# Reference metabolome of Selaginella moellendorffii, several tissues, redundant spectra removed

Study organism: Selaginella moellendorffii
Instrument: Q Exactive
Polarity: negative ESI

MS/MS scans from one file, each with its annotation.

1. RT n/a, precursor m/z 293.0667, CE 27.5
145.0294,999[C9H5O2-] 59.0138,933[C2H3O2-] 147.0298,503[C5H7O5-] 119.0500,481[C8H7O-] 105.0192,456[C3H5O4-] 87.0086,296[C3H3O3-] 163.0400,262[C9H7O3-] 117.0343,75[C8H5O-] 189.0551,58 104.0353,24
What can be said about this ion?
The ion is C14H13O7-.

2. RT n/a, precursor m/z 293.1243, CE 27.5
293.1245,999[C12H21O8- (precursor)] 131.0713,688[C6H11O3-] 59.0138,349[C2H3O2-] 89.0243,256[C3H5O3-] 71.0137,159[C3H3O2-] 101.0245,145[C4H5O3-] 85.0658,95[C5H9O-] 119.0345,91[C4H7O4-] 113.0243,90[C5H5O3-] 85.0293,40[C4H5O2-] 113.0607,20 95.0135,15 127.0762,15
Best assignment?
The ion is C12H21O8-.

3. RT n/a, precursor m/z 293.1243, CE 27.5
59.0137,999[C2H3O2-] 293.1242,842[C12H21O8- (precursor)] 89.0243,650[C3H5O3-] 71.0137,443[C3H3O2-] 101.0244,311[C4H5O3-] 119.0346,258[C4H7O4-] 113.0244,248[C5H5O3-] 85.0293,120[C4H5O2-] 75.0085,36 131.0712,32 83.0137,26 221.0663,24 113.0608,23 287.9953,21 73.0294,20
Identity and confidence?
The ion is C12H21O8-.

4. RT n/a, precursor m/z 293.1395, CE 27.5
251.1290,999[C14H19O4- loss of C2H2O] 163.1125,245[C11H15O-] 189.1287,201[C13H17O-] 233.1187,182[C14H17O3- loss of C2H4O2] 149.0968,140[C10H13O-] 59.0138,136[C2H3O2-] 136.0530,133[C8H8O2-•] 205.1232,124[C13H17O2- loss of C3H4O3] 293.1392,55[C16H21O5- (precursor)] 75.0087,29 72.9930,28 233.0981,20
Identity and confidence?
The ion is C16H21O5-.

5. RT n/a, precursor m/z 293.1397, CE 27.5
251.1290,999[C14H19O4- loss of C2H2O] 163.1128,223[C11H15O-] 189.1286,194[C13H17O-] 233.1191,145[C14H17O3- loss of C2H4O2] 149.0971,139[C10H13O-] 59.0137,138[C2H3O2-] 136.0527,133[C8H8O2-•] 205.1236,129[C13H17O2- loss of C3H4O3] 72.9928,35 84.0454,34
Identity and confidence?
The ion is C16H21O5-.

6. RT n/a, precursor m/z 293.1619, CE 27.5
251.1400,999[C13H19N2O3- loss of CH2N2] 293.1619,822[C14H21N4O3- (precursor)] 276.1352,649[C14H18N3O3- loss of NH3] 129.1032,328[C6H13N2O-] 112.0879,213[C5H10N3-] 121.0293,193[C7H5O2-] 154.0984,119[C7H12N3O-] 58.0298,82[C2H4NO-] 163.0400,62[C9H7O3-] 137.0604,53[C8H9O2-] 234.1136,45[C13H16NO3- loss of CH5N3] 109.0293,41[C6H5O2-] 276.1659,22
What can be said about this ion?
Likely formula C14H22N4O3 ([M-H]-, ion C14H21N4O3-). Class: Phenols.
Chance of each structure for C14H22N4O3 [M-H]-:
  0.20 NC(N)=NCCCCNC(=O)CCc1ccc(O)c(O)c1 (in silico)
  0.80 none of these

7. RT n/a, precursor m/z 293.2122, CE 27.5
293.2122,999[C18H29O3- (precursor)] 99.0814,549[C6H11O-] 193.1230,184[C12H17O2-] 59.0136,22[C2H3O2-] 202.1070,17 89.0316,16 95.0550,16
What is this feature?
The ion is C18H29O3-.

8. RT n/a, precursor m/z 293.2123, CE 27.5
293.2123,999[C18H29O3- (precursor)] 113.0971,266[C7H13O-] 57.0344,42[C3H5O-] 195.1399,33[C12H19O2- loss of C6H10O] 179.1073,20[C11H15O2-] 167.1071,15[C10H15O2-] 275.2007,13 59.0135,10[C2H3O2-] 139.1124,10[C9H15O-] 55.0476,8
Annotation?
C18H30O3, [M-H]-: FA 18:3;O or an isomer (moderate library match).

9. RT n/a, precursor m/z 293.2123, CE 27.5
293.2124,999[C18H29O3- (precursor)] 99.0814,736[C6H11O-] 193.1227,242 265.2170,33[C17H29O2- loss of CO] 97.0658,19 221.1547,19 59.0137,18 231.1006,18
Best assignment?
The ion is C18H29O3-.

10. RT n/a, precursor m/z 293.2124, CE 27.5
293.2125,999[C18H29O3- (precursor)] 275.2019,938[C18H27O2- loss of H2O] 171.1024,644[C9H15O3-] 121.1023,386[C9H13-] 183.1393,194 275.1740,45 231.2109,36 185.1183,34[C10H17O3-] 236.1062,33 221.1560,31 277.2762,26 198.9217,24 93.9790,21
Which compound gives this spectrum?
[M-H]- of FA 18:3;O, C18H30O3; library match, given at the level the spectrum supports.

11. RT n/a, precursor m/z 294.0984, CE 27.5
82.0298,999[C4H4NO-] 294.0983,997[C14H16NO6- (precursor)] 100.0404,608[C4H6NO2-] 98.0246,470[C4H4NO2-] 134.0372,469[C8H6O2-•] 122.0373,387[C7H6O2-•] 250.1086,306[C13H16NO4- loss of CO2] 149.0603,264[C9H9O2-] 207.0901,204[C11H13NO3-•] 59.0138,148[C2H3O2-] 248.0929,102[C13H14NO4- loss of CH2O2] 235.0849,47 89.0246,40[C3H5O3-] 121.0289,32 72.0452,31 132.0296,31 71.0140,27 234.2585,26 208.9818,24 105.8488,23 60.0169,21 113.0462,21
Which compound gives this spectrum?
The ion is C14H16NO6-.

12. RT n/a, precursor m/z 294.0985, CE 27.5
164.0717,999[C9H10NO2-] 129.0193,866[C5H5O4-] 276.0874,335[C14H14NO5- loss of H2O] 82.0297,317[C4H4NO-] 85.0294,314[C4H5O2-] 294.0983,314[C14H16NO6- (precursor)] 147.0449,311[C9H7O2-] 100.0403,288[C4H6NO2-] 101.0244,194[C4H5O3-] 72.0090,84[C2H2NO2-] 69.0345,65[C4H5O-] 91.0553,27 113.0245,26 118.0661,20
What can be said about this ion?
The ion is C14H16NO6-.
